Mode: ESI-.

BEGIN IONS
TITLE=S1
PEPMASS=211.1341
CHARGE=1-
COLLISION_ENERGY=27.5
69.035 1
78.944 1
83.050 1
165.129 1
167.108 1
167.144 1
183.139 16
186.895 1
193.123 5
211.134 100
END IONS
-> Ion formula C12H19O3-; adduct and structure open. Likely class: Fatty Acyls. Confidence 1.00.
Peak formulas, by exact mass: 69.035 C4H5O-; 83.050 C5H7O-; 165.129 C11H17O-; 167.108 C10H15O2-; 167.144 C11H19O-; 183.139 C11H19O2-; 193.123 C12H17O2-; 211.134 C12H19O3- precursor

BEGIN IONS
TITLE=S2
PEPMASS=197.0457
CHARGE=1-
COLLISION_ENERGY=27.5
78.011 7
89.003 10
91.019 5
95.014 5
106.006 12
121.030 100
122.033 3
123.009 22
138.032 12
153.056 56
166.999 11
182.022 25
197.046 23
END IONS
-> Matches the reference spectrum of Syringic acid. Formula C9H10O5, ion [M-H]-, structure COc1cc(C(=O)O)cc(OC)c1O. Isomers are not excluded. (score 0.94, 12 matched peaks).
Peak formulas, by exact mass: 95.014 C5H3O2-; 121.030 C7H5O2-; 138.032 C7H6O3-•; 153.056 C8H9O3-; 182.022 C8H6O5-•; 197.046 C9H9O5- precursor

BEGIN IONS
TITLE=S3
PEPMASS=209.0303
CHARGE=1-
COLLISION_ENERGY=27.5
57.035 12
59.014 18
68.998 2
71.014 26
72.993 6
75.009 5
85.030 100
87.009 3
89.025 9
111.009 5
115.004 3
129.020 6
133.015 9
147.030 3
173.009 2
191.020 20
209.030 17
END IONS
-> C6H10O8, seen as [M-H]-. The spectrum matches Mucic acid, O=C(O)C(O)C(O)C(O)C(O)C(=O)O (MSI level 2). Compound class: Organooxygen compounds. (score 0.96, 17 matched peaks).
Peak formulas, by exact mass: 57.035 C3H5O-; 59.014 C2H3O2- acetate or sugar cross-ring ion; 68.998 C3HO2-; 71.014 C3H3O2-; 72.993 C2HO3-; 75.009 C2H3O3-; 85.030 C4H5O2-; 87.009 C3H3O3-; 89.025 C3H5O3-; 115.004 C4H3O4-; 129.020 C5H5O4-; 133.015 C4H5O5- (*C(O)C(O)C(O)C(=O)O); 147.030 C5H7O5-; 191.020 C6H7O7-; 209.030 C6H9O8- precursor

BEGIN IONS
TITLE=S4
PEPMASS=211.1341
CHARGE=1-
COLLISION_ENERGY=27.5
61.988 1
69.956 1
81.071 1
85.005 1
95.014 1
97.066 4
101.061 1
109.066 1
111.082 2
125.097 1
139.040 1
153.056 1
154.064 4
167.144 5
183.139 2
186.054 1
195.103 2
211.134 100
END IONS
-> Ion formula C12H19O3-; adduct and structure open. Confidence 1.00.
Peak formulas, by exact mass: 81.071 C6H9-; 95.014 C5H3O2-; 97.066 C6H9O-; 101.061 C5H9O2-; 109.066 C7H9O-; 111.082 C7H11O-; 125.097 C8H13O-; 139.040 C7H7O3-; 153.056 C8H9O3-; 154.064 C8H10O3-•; 167.144 C11H19O-; 183.139 C11H19O2-; 195.103 C11H15O3-; 211.134 C12H19O3- precursor

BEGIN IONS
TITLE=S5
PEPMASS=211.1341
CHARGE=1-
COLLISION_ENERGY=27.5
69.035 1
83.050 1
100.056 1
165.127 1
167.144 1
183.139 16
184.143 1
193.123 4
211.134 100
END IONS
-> Ion formula C12H19O3-; adduct and structure open. Likely class: Fatty Acyls. Confidence 1.00.
Peak formulas, by exact mass: 69.035 C4H5O-; 83.050 C5H7O-; 167.144 C11H19O-; 183.139 C11H19O2-; 193.123 C12H17O2-; 211.134 C12H19O3- precursor

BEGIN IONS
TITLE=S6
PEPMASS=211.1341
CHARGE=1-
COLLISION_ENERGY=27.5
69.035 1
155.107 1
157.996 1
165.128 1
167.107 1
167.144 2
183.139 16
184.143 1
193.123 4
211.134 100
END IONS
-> Ion formula C12H19O3-; adduct and structure open. Likely class: Fatty Acyls. Confidence 1.00.
Peak formulas, by exact mass: 69.035 C4H5O-; 167.144 C11H19O-; 183.139 C11H19O2-; 193.123 C12H17O2-; 211.134 C12H19O3- precursor

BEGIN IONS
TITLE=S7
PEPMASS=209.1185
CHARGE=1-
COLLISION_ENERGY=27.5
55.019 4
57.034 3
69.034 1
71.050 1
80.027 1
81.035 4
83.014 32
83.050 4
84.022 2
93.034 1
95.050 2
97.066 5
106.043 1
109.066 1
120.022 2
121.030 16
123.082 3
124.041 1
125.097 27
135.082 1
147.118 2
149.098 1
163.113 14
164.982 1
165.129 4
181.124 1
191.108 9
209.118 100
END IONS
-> Ion formula C12H17O3-; adduct and structure open. Confidence 1.00.
Peak formulas, by exact mass: 55.019 C3H3O-; 57.034 C3H5O-; 81.035 C5H5O-; 83.014 C4H3O2-; 83.050 C5H7O-; 95.050 C6H7O-; 97.066 C6H9O-; 121.030 C7H5O2-; 123.082 C8H11O-; 125.097 C8H13O-; 135.082 C9H11O-; 147.118 C11H15-; 163.113 C11H15O-; 165.129 C11H17O-; 181.124 C11H17O2-; 191.108 C12H15O2-; 209.118 C12H17O3- precursor

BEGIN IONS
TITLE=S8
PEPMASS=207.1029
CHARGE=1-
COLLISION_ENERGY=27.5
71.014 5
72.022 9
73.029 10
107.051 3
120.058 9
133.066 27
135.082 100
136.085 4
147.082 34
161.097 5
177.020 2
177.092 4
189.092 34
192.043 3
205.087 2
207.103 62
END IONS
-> Ion formula C12H15O3-; adduct and structure open. Confidence 1.00.
Peak formulas, by exact mass: 71.014 C3H3O2-; 73.029 C3H5O2-; 133.066 C9H9O-; 135.082 C9H11O-; 147.082 C10H11O-; 161.097 C11H13O-; 189.092 C12H13O2-; 207.103 C12H15O3- precursor

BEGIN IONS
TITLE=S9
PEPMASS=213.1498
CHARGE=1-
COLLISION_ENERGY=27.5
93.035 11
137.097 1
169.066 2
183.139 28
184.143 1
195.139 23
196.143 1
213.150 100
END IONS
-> Ion formula C12H21O3-; adduct and structure open. Confidence 1.00.
Peak formulas, by exact mass: 93.035 C6H5O-; 183.139 C11H19O2-; 195.139 C12H19O2-; 213.150 C12H21O3- precursor

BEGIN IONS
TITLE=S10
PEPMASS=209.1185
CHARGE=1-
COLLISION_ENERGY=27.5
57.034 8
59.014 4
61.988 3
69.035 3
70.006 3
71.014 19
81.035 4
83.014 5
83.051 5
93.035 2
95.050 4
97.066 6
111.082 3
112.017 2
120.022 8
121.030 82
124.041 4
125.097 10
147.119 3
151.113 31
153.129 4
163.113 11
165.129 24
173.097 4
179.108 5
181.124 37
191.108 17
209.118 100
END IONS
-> Ion formula C12H17O3-; adduct and structure open. Confidence 1.00.
Peak formulas, by exact mass: 57.034 C3H5O-; 59.014 C2H3O2-; 69.035 C4H5O-; 71.014 C3H3O2-; 81.035 C5H5O-; 83.014 C4H3O2-; 83.051 C5H7O-; 95.050 C6H7O-; 97.066 C6H9O-; 121.030 C7H5O2-; 125.097 C8H13O-; 151.113 C10H15O-; 153.129 C10H17O-; 163.113 C11H15O-; 165.129 C11H17O-; 173.097 C12H13O-; 179.108 C11H15O2-; 181.124 C11H17O2-; 191.108 C12H15O2-; 209.118 C12H17O3- precursor

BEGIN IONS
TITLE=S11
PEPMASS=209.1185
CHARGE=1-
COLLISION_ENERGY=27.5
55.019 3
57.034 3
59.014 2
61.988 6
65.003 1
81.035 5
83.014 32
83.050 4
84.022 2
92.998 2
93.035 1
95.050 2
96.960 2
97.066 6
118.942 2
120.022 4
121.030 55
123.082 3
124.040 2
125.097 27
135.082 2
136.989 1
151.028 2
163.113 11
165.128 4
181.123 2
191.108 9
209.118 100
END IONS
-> Ion formula C12H17O3-; adduct and structure open. Confidence 1.00.
Peak formulas, by exact mass: 55.019 C3H3O-; 57.034 C3H5O-; 59.014 C2H3O2-; 81.035 C5H5O-; 83.014 C4H3O2-; 83.050 C5H7O-; 97.066 C6H9O-; 121.030 C7H5O2-; 123.082 C8H11O-; 125.097 C8H13O-; 163.113 C11H15O-; 165.128 C11H17O-; 191.108 C12H15O2-; 209.118 C12H17O3- precursor

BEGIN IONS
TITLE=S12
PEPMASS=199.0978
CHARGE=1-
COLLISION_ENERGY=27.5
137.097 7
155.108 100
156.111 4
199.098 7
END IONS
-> C10H15O4-; most likely C10H16O4 as [M-H]-. No structure assigned. Confidence 1.00.
Chance of each structure for C10H16O4 [M-H]-: 2,7-dimethyloct-4-enedioic acid, CC(CC=CCC(C)C(=O)O)C(=O)O 0.11; 2,6R-Dimethyl-2E-octen-1,8-dioic acid, CC(=CCCC(C)CC(=O)O)C(=O)O 0.07; other 0.82
Peak formulas, by exact mass: 137.097 C9H13O-; 155.108 C9H15O2-; 199.098 C10H15O4- precursor

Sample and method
Study organism: Leonurus japonicus
Acquired on: Q Exactive
Data set: Reference metabolome of Leonurus japonicus, several tissues, redundant spectra removed
